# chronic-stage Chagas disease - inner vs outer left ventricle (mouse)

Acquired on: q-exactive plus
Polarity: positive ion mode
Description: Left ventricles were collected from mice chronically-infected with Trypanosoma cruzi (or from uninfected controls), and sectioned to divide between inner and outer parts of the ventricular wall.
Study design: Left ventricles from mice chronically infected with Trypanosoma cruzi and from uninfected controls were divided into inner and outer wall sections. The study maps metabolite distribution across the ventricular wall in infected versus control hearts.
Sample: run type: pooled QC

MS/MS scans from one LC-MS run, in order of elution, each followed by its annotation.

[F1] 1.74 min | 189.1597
55.055 (1)
60.082 (25) C3H10N+
67.055 (4) C5H7+
79.055 (1)
83.050 (2)
84.081 (100) C5H10N+
86.097 (5) C5H12N+
91.055 (3)
93.070 (2)
95.086 (1)
105.070 (6)
119.086 (4)
130.086 (46) C6H12NO2+
133.101 (3)
144.138 (1)
147.117 (1)
161.059 (1)
189.160 (29) C9H21N2O2+ precursor
Identity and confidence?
The ion is C9H21N2O2+. Likely class: Carboxylic acids and derivatives.

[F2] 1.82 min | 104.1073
58.066 (10) C3H8N+
59.074 (1)
60.081 (29) C3H10N+
61.040 (1)
62.061 (1)
62.930 (7)
86.060 (2)
86.097 (1)
87.044 (2)
104.107 (100) C5H14NO+ precursor
Best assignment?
The ion is C5H14NO+. Likely class: Organonitrogen compounds. Possibly formed in the source.

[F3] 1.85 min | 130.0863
56.050 (3)
84.045 (39) C4H6NO+
84.081 (100) C5H10N+
85.029 (2)
130.086 (22) C6H12NO2+ precursor
Identity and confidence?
C6H12NO2+; most likely C6H11NO2 as [M+H]+. No structure assigned. Likely class: Carboxylic acids and derivatives.
Possible structures for C6H11NO2 [M+H]+ (probability): Pipecolic acid, O=C(O)C1CCCCN1, p=35%; something else, p=65%

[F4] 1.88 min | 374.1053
91.058 (3)
133.075 (3)
176.031 (4)
218.975 (5) C4H4NaO9+
252.084 (5) C10H15NNaO5+
253.068 (5) C10H14NaO6+
284.989 (3)
296.074 (18) C11H15NNaO7+
308.001 (3)
314.084 (25) C11H17NNaO8+
343.382 (3)
356.094 (91) C13H19NNaO9+
374.105 (100) C13H21NNaO10+ precursor
What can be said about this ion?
C13H21NNaO10+; most likely C13H21NO10 as [M+Na]+. No structure assigned. Likely class: Organooxygen compounds.
Possible structures for C13H21NO10 [M+Na]+ (probability): N-Acetyl-9-O-acetylneuraminic acid, CC(=O)NC1C(O)CC(O)(C(=O)O)OC1C(O)C(O)COC(C)=O, p=24%; CC(=O)NC1C(OC(C)=O)CC(O)(C(=O)O)OC1C(O)C(O)CO, p=15%; 7-O-Acetyl-N-acetylneuraminic acid, CC(=O)NC1C(O)CC(O)(C(=O)O)OC1C(OC(C)=O)C(O)CO, p=8%; CC(=O)N(C(C)=O)C1C(O)CC(O)(C(=O)O)OC1C(O)C(O)CO, p=4%; CC(=O)NC1C(O)CC(O)(C(=O)O)OC1C(O)C(CO)OC(C)=O, p=3%; something else, p=46%

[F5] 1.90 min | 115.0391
55.019 (100) C3H3O+
55.055 (2)
59.050 (6) C3H7O+
69.034 (2)
69.070 (17)
70.066 (3)
70.074 (2)
72.938 (2)
73.065 (4)
73.938 (2)
80.058 (2)
87.044 (85) C4H7O2+
97.065 (4)
97.085 (2)
115.039 (32) C5H7O3+ precursor
What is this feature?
The ion is C5H7O3+.

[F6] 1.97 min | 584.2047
71.061 (8) C3H7N2+
77.006 (9) C2H5OS+
84.045 (6) C4H6NO+
85.040 (7) C3H5N2O+
118.032 (25) C4H8NOS+
130.032 (8) C5H8NOS+
130.050 (8) C5H8NO3+
131.045 (13) C4H7N2O3+
147.059 (53) C5H11N2OS+
149.074 (25) C5H13N2OS+
177.033 (25) C5H9N2O3S+
181.046 (6)
185.038 (18) C7H9N2O2S+
231.043 (34)
325.099 (100)
436.131 (10)
437.152 (9)
454.142 (28)
What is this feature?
C21H38N5O10S2+; most likely C21H37N5O10S2 as [M+H]+. No structure assigned.
Possible structures for C21H37N5O10S2 [M+H]+ (probability): CC(C)(CO)C(O)C(=O)NCCC(=O)NCCSSCC(NC(=O)CCC(N)C(=O)O)C(=O)NCC(=O)O (in silico), p=23%; something else, p=77%

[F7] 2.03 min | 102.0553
56.050 (20) C3H6N+
57.034 (13) C3H5O+
57.071 (12)
58.066 (7) C3H8N+
60.045 (21) C2H6NO+
71.073 (3)
72.081 (4)
74.024 (4) C2H4NO2+
74.060 (8) C3H8NO+
74.097 (4)
84.045 (27) C4H6NO+
84.081 (6)
85.029 (100) C4H5O2+
85.065 (2)
87.068 (6)
102.055 (33) C4H8NO2+ precursor
Which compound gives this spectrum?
The ion is C4H8NO2+.

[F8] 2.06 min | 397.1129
60.056 (1)
70.056 (4)
70.060 (2)
321.097 (5) C16H17O7+
339.107 (13) C16H19O8+
379.102 (100) C18H19O9+
397.113 (84) C18H21O10+ precursor
Best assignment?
Best formula C18H20O10 as [M+H]+; not identified further.

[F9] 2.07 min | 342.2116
59.050 (4)
60.056 (2)
69.034 (3)
70.066 (2)
73.029 (3)
73.065 (3)
87.044 (100) C4H7O2+
89.060 (14) C4H9O2+
103.039 (5) C4H7O3+
113.060 (6) C6H9O2+
131.070 (19) C6H11O3+
133.085 (5)
175.096 (5) C8H15O4+
184.074 (3)
201.112 (3)
219.123 (9)
307.174 (4)
319.006 (3)
Identity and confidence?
C14H32NO8+; most likely C14H28O8 as [M+NH4]+. No structure assigned.
Possible structures for C14H28O8 [M+NH4]+ (probability): formylmethyl hexaethylene glycol, O=CCOCCOCCOCCOCCOCCOCCO, p=34%; O=C(O)CCCOCCOCCOCCOCCOCCO (in silico), p=5%; something else, p=61%

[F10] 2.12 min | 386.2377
59.050 (8) C3H7O+
69.889 (4)
73.029 (3)
87.044 (100) C4H7O2+
88.048 (8)
89.060 (63) C4H9O2+
90.063 (16)
103.039 (70) C4H7O3+
104.043 (21)
113.060 (8) C6H9O2+
131.070 (12) C6H11O3+
132.074 (3)
133.086 (25)
134.089 (12)
147.065 (6) C6H11O4+
175.096 (8) C8H15O4+
177.112 (6)
178.115 (4)
Annotation?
C16H36NO9+; most likely C16H32O9 as [M+NH4]+. No structure assigned.
Possible structures for C16H32O9 [M+NH4]+ (probability): CCOC(=O)COCCOCCOCCOCCOCCOCCO, p=11%; OCCOCCOCCOC=COCCOCCOCCOCCO (in silico), p=3%; something else, p=86%

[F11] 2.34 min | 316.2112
57.071 (1)
58.066 (3)
62.061 (6) C2H8NO+
67.055 (2)
81.070 (15) C6H9+
84.081 (11) C5H10N+
95.086 (2)
102.092 (100) C5H12NO+
115.039 (6) C5H7O3+
123.117 (18) C9H15+
128.107 (4) C7H14NO+
159.065 (1)
184.169 (1)
216.123 (2)
316.211 (57) C16H30NO5+ precursor
Annotation?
C16H30NO5+; most likely C16H29NO5 as [M+H]+. No structure assigned. Likely class: Fatty Acyls.
Possible structures for C16H29NO5 [M+H]+ (probability): COC(=O)CCC(=O)OCCN1C(C)(C)CC(O)CC1(C)C, p=11%; CC1(C)CC(OC(=O)CCCC(=O)O)CC(C)(C)N1CCO (in silico), p=3%; COC(=O)CCC(=O)OC1CC(C)(C)N(CCO)C(C)(C)C1 (in silico), p=3%; something else, p=83%

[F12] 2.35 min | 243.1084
58.066 (10)
60.045 (13) C2H6NO+
73.029 (8)
84.081 (13)
88.040 (7)
95.061 (7) C5H7N2+
105.070 (12)
110.071 (100) C5H8N3+
127.012 (12)
128.016 (20)
129.019 (11)
156.077 (71) C6H10N3O2+
212.062 (9)
219.985 (9)
220.046 (6)
225.098 (33) C9H13N4O3+
240.170 (7)
243.107 (57) C9H15N4O4+ precursor
What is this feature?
Tentative: Ser-His (C9H14N4O4, [M+H]+), NC(CO)C(=O)NC(Cc1cnc[nH]1)C(=O)O, or a close isomer.

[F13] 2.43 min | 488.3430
55.055 (10) C4H7+
57.071 (14) C4H9+
73.065 (6) C4H9O+
89.060 (100) C4H9O2+
101.096 (11) C6H13O+
133.086 (46)
145.122 (21) C8H17O2+
177.112 (18)
189.148 (12) C10H21O3+
258.994 (11)
277.005 (16)
365.143 (7)
383.155 (10)
401.166 (50)
419.176 (47)
424.182 (8)
442.192 (10)
471.316 (14) C22H47O10+
What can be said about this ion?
C22H50NO10+; most likely C22H46O10 as [M+NH4]+. No structure assigned. Likely class: Organooxygen compounds.
Possible structures for C22H46O10 [M+NH4]+ (probability): CCCCOCCOCCOCCOCCOCCOCCOCCOCCOCCO, p=49%; something else, p=51%

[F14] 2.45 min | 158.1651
56.965 (4)
58.066 (12) C3H8N+
70.066 (65) C4H8N+
72.081 (100) C4H10N+
75.936 (3)
84.081 (79) C5H10N+
86.097 (6) C5H12N+
89.108 (61) C4H13N2+
98.097 (19) C6H12N+
110.097 (5)
112.076 (5)
112.112 (2)
115.047 (3)
115.123 (8) C6H15N2+
116.962 (4)
126.044 (3)
134.972 (3)
158.165 (7) C8H20N3+ precursor
What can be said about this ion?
C8H20N3+; most likely C8H19N3 as [M+H]+. No structure assigned.
Possible structures for C8H19N3 [M+H]+ (probability): NCC=CCNCCCCN (in silico), p=15%; CNCCCNCC=CCN (in silico), p=3%; something else, p=82%

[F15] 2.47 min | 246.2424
55.055 (4) C4H7+
58.066 (64) C3H8N+
62.061 (7) C2H8NO+
69.070 (5) C5H9+
83.086 (2)
84.081 (1)
97.101 (1)
100.076 (1)
210.221 (1)
228.232 (11) C14H30NO+
246.242 (100) C14H32NO2+ precursor
Annotation?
C14H32NO2+; most likely C14H31NO2 as [M+H]+. No structure assigned.
Possible structures for C14H31NO2 [M+H]+ (probability): 2-hydroxy-N,N-dimethyldodecan-1-amine oxide, CCCCCCCCCCC(O)C[N+](C)(C)[O-], p=21%; something else, p=79%

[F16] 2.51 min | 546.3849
55.055 (6) C4H7+
69.070 (3)
71.086 (28) C5H11+
73.065 (7) C4H9O+
87.044 (8) C4H7O2+
89.060 (100) C4H9O2+
110.071 (3)
115.112 (8) C7H15O+
117.091 (7) C6H13O2+
131.070 (2)
133.086 (47)
159.138 (19) C9H19O2+
177.112 (19)
203.164 (11) C11H23O3+
221.138 (4) C10H21O5+
459.280 (2)
529.358 (8) C25H53O11+
546.385 (3) C25H56NO11+ precursor
Identity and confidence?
C25H56NO11+; most likely C25H52O11 as [M+NH4]+. No structure assigned.
Possible structures for C25H52O11 [M+NH4]+ (probability): CCCCCOCCOCCOCCOCCOCCOCCOCCOCCOCCOCCO, p=22%; CC(C)CCOCCOCCOCCOCCOCCOCCOCCOCCOCCOCCO, p=19%; CCC(C)COCCOCCOCCOCCOCCOCCOCCOCCOCCOCCO, p=17%; something else, p=42%

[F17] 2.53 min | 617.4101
55.055 (6) C4H7+
69.070 (4) C5H9+
71.086 (22) C5H11+
73.029 (3)
73.065 (7) C4H9O+
87.044 (12) C4H7O2+
89.060 (100) C4H9O2+
97.102 (2)
115.112 (6) C7H15O+
117.091 (6) C6H13O2+
131.070 (3)
133.086 (43)
141.127 (3)
159.138 (8) C9H19O2+
177.112 (13)
184.073 (4)
203.164 (3)
221.138 (2)
Best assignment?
The ion is C29H61O13+. Likely class: Organooxygen compounds.

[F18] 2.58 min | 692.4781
57.071 (5) C4H9+
69.070 (5) C5H9+
73.065 (8) C4H9O+
85.102 (33) C6H13+
87.044 (12) C4H7O2+
89.060 (100) C4H9O2+
117.091 (10) C6H13O2+
129.127 (5) C8H17O+
131.070 (3)
133.086 (49)
161.117 (3)
173.153 (14) C10H21O2+
175.096 (3)
177.112 (19)
217.179 (8) C12H25O3+
221.138 (5) C10H21O5+
675.450 (2)
692.478 (2) C32H70NO14+ precursor
What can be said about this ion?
C32H70NO14+; most likely C32H66O14 as [M+NH4]+. No structure assigned. Likely class: Organooxygen compounds.
Possible structures for C32H66O14 [M+NH4]+ (probability): CCCCCCOCCOCCOCCOCCOCCOCCOCCOCCOCCOCCOCCOCCOCCO (in silico), p=16%; something else, p=84%

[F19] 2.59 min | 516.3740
55.055 (2)
57.071 (6) C4H9+
69.070 (6) C5H9+
73.065 (7) C4H9O+
85.102 (37) C6H13+
87.044 (6) C4H7O2+
89.060 (100) C4H9O2+
117.091 (7) C6H13O2+
129.127 (5) C8H17O+
133.086 (46)
161.117 (2) C8H17O3+
173.153 (17) C10H21O2+
177.112 (19)
217.179 (9) C12H25O3+
221.138 (4) C10H21O5+
415.253 (5) C18H39O10+
499.348 (13) C24H51O10+
516.374 (4) C24H54NO10+ precursor
Annotation?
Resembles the [M+NH4]+ spectrum of Polidocanol (CCCCCCCCCCCCOCCOCCOCCOCCOCCOCCOCCOCCOCCO, m/z 600.4681); the precursor differs by -C6H12. That gives C24H50O10 ([M+NH4]+). Reads as C6H12 fewer (shorter chain). Treat the relationship as a lead only.

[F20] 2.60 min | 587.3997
57.071 (5) C4H9+
69.070 (6) C5H9+
73.029 (3)
73.065 (6) C4H9O+
85.102 (29) C6H13+
87.044 (12) C4H7O2+
89.060 (100) C4H9O2+
117.091 (6) C6H13O2+
129.127 (4)
130.086 (1)
131.070 (3)
133.086 (45)
155.143 (1)
173.153 (6) C10H21O2+
175.096 (1)
177.112 (13)
217.180 (3)
221.138 (2)
Annotation?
The ion is C28H59O12+. Likely class: Organooxygen compounds.
